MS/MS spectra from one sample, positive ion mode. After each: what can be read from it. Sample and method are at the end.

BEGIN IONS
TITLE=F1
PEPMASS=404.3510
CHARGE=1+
149.0627 999
163.0779 544
151.0780 483
404.3538 257 precursor
177.0928 216 C11H13O2+
387.3256 173 C26H43O2+ loss of NH3
131.0527 145
145.0679 142
159.0835 140
137.0634 96
150.0656 75
388.3244 42 C25H42NO2+ loss of CH4
191.1068 39
103.0585 39
123.0477 36
152.0811 31
END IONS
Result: Formula only (level 4): ion C26H46NO2+; adduct uncertain. RT = 6.6 min

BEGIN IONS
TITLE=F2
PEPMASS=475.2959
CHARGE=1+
251.0474 999 C12H12O4P+
307.1091 891 C16H20O4P+
363.1695 616
308.1104 136
252.0499 131
364.1731 124
END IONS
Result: Likely formula C28H43O4P ([M+H]+, ion C28H44O4P+). Class: Organic phosphoric acids and derivatives. Estimated probability 0.90. RT = 7.0 min.
Possible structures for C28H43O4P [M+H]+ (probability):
- 30% bis(2,4-ditert-butylphenyl) hydrogen phosphate, CC(C)(C)c1ccc(OP(=O)(O)Oc2ccc(C(C)(C)C)cc2C(C)(C)C)c(C(C)(C)C)c1
- 7% bis(2,6-ditert-butylphenyl) hydrogen phosphate, CC(C)(C)c1cccc(C(C)(C)C)c1OP(=O)(O)Oc1c(C(C)(C)C)cccc1C(C)(C)C
- 4% CC(C)(C)CC(C)(C)c1ccc(OP(=O)(O)Oc2ccc(C(C)(C)CC(C)(C)C)cc2)cc1
- 3% bis(3,5-ditert-butylphenyl) hydrogen phosphate, CC(C)(C)c1cc(OP(=O)(O)Oc2cc(C(C)(C)C)cc(C(C)(C)C)c2)cc(C(C)(C)C)c1
- 56% none of these

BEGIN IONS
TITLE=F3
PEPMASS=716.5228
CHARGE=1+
575.5026 999 C37H67O4+
576.5058 389
184.0760 335 C12H10NO+
577.5062 87
109.1058 77
239.2376 72 C16H31O+
313.2742 64 C19H37O3+
95.0904 56
263.2409 46
337.2735 36
137.1331 36
306.2768 34
135.1207 33
282.2773 33
END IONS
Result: Ion formula C39H75NO8P+; adduct and structure open. Class: Glycerophospholipids. Estimated probability 1.00. RT = 8.0 min

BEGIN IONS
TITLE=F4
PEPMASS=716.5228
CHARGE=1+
575.5029 999 C37H67O4+
576.5082 388
184.0747 170 C5H15NO4P+
577.5154 80
263.2354 68
239.2379 66 C16H31O+
109.1058 60
306.2809 51 C20H36NO+
337.2740 44 C21H37O3+
135.1214 42
313.2696 36
95.0916 33
137.1337 31
END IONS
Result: Ion formula C39H75NO8P+; adduct and structure open. Class: Glycerophospholipids. Estimated probability 1.00. RT = 8.0 min

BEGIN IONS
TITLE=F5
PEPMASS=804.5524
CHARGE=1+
184.0750 999
146.9842 505 C4H4O4P+
621.4855 271
804.5580 199 precursor
745.4784 137 C41H71NaO8P+ loss of C3H9N
599.5073 130
622.4913 86
746.4743 84 C40H70NNaO8P+ loss of C4H10
600.5170 42
284.0007 34
465.2394 33
164.9968 31
END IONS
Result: Ion formula C44H80NNaO8P+; adduct and structure open. Class: Glycerophospholipids. Estimated probability 0.98. RT = 8.1 min

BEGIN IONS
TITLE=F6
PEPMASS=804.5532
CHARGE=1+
184.0746 999
146.9847 488 C4H4O4P+
621.4846 396
745.4827 192 C41H71NaO8P+ loss of C3H9N
804.5519 183 precursor
622.4893 175
599.5071 158
746.4813 84 C40H70NNaO8P+ loss of C4H10
600.5093 66
185.0754 45
164.9939 44 C2H7NaO5P+
465.2331 41
263.2370 38
END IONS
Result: Ion formula C44H80NNaO8P+; adduct and structure open. Estimated probability 0.98. RT = 8.1 min

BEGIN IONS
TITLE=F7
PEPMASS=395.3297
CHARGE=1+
211.1488 999 C16H19+
251.1795 579 C19H23+
213.1650 572 C16H21+
157.1038 572
209.1346 478 C16H17+
197.1339 471 C15H17+
223.1488 444 C17H19+
183.1178 432 C14H15+
185.1341 423 C14H17+
199.1485 421 C15H19+
377.3193 414
253.1952 383 C19H25+
169.1027 369 C13H13+
225.1644 324 C17H21+
171.1182 306 C13H15+
159.1177 295 C12H15+
109.1070 283
237.1640 247 C18H21+
395.3297 221 precursor
311.2378 205 C22H31O+ loss of C6H12
143.0895 203
252.1804 201
212.1556 195
293.2278 188 C22H29+
195.1201 181
307.2424 178 C23H31+ loss of C5H12O
155.0884 170
269.1902 167 C19H25O+
END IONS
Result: Ion formula C28H43O+; adduct and structure open. Estimated probability 1.00. RT = 8.1 min

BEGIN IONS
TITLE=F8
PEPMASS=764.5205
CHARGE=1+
164.0103 999 C2H8NNaO4P+
184.0760 683 C12H10NO+
623.4969 554
601.5182 287
624.5084 276 C35H72NNaO4P+
120.9685 274 C2H2O4P+
764.5214 230 precursor
721.4753 164
602.5129 134
625.5112 98
145.9992 96 C2H6NNaO3P+
441.2362 80
264.2375 77
265.2559 70
722.4727 65 C38H70NNaO8P+ loss of C3H6
439.2101 54
135.1195 54
486.3501 50
439.2377 47
641.5061 47
236.1484 45
109.1031 42
182.0211 40
762.5346 39
280.2689 37
263.2257 36
165.0110 35
732.5853 35
END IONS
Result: Ion formula C41H76NNaO8P+; adduct and structure open. Estimated probability 0.98. RT = 8.3 min

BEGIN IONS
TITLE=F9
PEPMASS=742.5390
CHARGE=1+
601.5174 999
184.0753 619 C5H15NO4P+
602.5201 412
263.2355 107
603.5270 92
265.2543 87 C18H33O+
135.1212 54
109.1071 45
95.0918 44
306.2781 41
339.2896 35
121.1051 35
308.2928 31
END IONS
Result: Ion formula C41H77NO8P+; adduct and structure open. Class: Glycerophospholipids. Estimated probability 0.99. RT = 8.7 min

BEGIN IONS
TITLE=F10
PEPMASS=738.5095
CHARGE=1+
601.5161 999
597.4836 814
598.4879 276
109.1049 173
263.2407 169
306.2857 147
95.0897 131
599.4844 129 C35H68O5P+
135.1199 117
184.0710 108
137.1342 96 C10H17+
304.2602 88
597.4288 85 C34H62O6P+
736.5197 81
335.2604 77 C21H35O3+
261.2235 76 C18H29O+
123.1232 75
319.2590 67
164.0062 66
121.1109 65
337.2727 64
107.0907 62
265.2537 60 C18H33O+
175.1476 59
111.0843 58
339.2915 56 C21H39O3+
161.1397 54
147.1227 47
END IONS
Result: Ion formula C41H73NO8P+; adduct and structure open. Class: Glycerophospholipids. Estimated probability 0.99. RT = 8.8 min

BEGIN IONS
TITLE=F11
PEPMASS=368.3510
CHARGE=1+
282.3153 999 C19H40N+ loss of C4H6O2
283.3178 191
326.3424 186 C21H44NO+ loss of C2H2O
308.3311 44 C21H42N+ loss of C2H4O2
368.3521 35 precursor
327.3434 34
END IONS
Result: Ion formula C23H46NO2+; adduct and structure open. Estimated probability 0.99. RT = 9.0 min

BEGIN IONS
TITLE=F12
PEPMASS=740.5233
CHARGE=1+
599.5083 999 C39H67O4+
600.5085 533
601.5194 439 C39H69O4+
263.2400 193 C18H31O+
175.1542 152
602.5325 134
308.2892 117
603.5295 108
599.4432 103
164.0089 99
193.1606 90 C13H21O+
701.4420 87
151.1535 87
337.2716 86
133.1055 84
109.1059 83
737.6180 81
738.5062 81
137.1355 76
107.0522 75
306.2769 74
577.5382 72
307.2787 68
247.2548 64
283.2380 64
176.1618 62
195.1031 62 C11H15O3+
207.1724 61
END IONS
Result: Lipid: PE 36:4 (C41H74NO8P, [M+H]+). RT = 9.7 min

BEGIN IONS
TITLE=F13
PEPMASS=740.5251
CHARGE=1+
599.5060 999 C39H67O4+
600.5060 441
601.5110 217
603.5369 163 C39H71O4+
306.2779 162
602.5187 155 C38H68NO4+
701.4161 132
135.1207 110
265.2523 101 C18H33O+
177.1687 99
337.2704 99
363.1749 97
175.1470 95
109.1077 92
193.1669 87
107.0878 87
123.1184 77 C9H15+
110.1055 69
338.2886 69
375.3089 65 C28H39+
308.2924 64
577.5297 62
121.1097 62
167.0549 59
263.1903 58
299.0617 58
737.4915 58
143.0831 57
END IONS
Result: phosphatidylethanolamine; PE 36:4; C41H74NO8P; [M+H]+. RT = 9.8 min

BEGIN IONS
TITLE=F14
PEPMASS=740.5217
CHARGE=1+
599.5033 999 C39H67O4+
600.5095 609
603.5383 379 C39H71O4+
701.4321 373
601.5161 364
263.2382 217 C18H31O+
337.2686 200
121.1063 189
306.2798 188 C20H36NO+
107.0898 175
151.1536 175
264.2432 162
105.0754 134
308.2921 122
109.1048 121
164.0120 119 C4H7NO4P+
265.2536 116 C18H33O+
339.2925 112 C21H39O3+
740.5233 109 precursor
184.0843 107
153.1288 103 C10H17O+
245.2265 95 C18H29+
95.0816 88
123.1217 85
497.2901 84
568.3166 80
161.1340 76 C12H17+
135.1184 74 C10H15+
END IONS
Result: Lipid: PE 36:4 (C41H74NO8P, [M+H]+). RT = 9.8 min

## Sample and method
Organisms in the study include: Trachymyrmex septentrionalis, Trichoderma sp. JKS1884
MS platform: maXis
Study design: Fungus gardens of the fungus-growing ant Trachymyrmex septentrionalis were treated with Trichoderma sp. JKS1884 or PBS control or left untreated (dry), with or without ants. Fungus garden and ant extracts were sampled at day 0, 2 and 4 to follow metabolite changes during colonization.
This injection: material: ants; treatment: PBS control; extract: dichloromethane:methanol 2:1; time: day 4
Study: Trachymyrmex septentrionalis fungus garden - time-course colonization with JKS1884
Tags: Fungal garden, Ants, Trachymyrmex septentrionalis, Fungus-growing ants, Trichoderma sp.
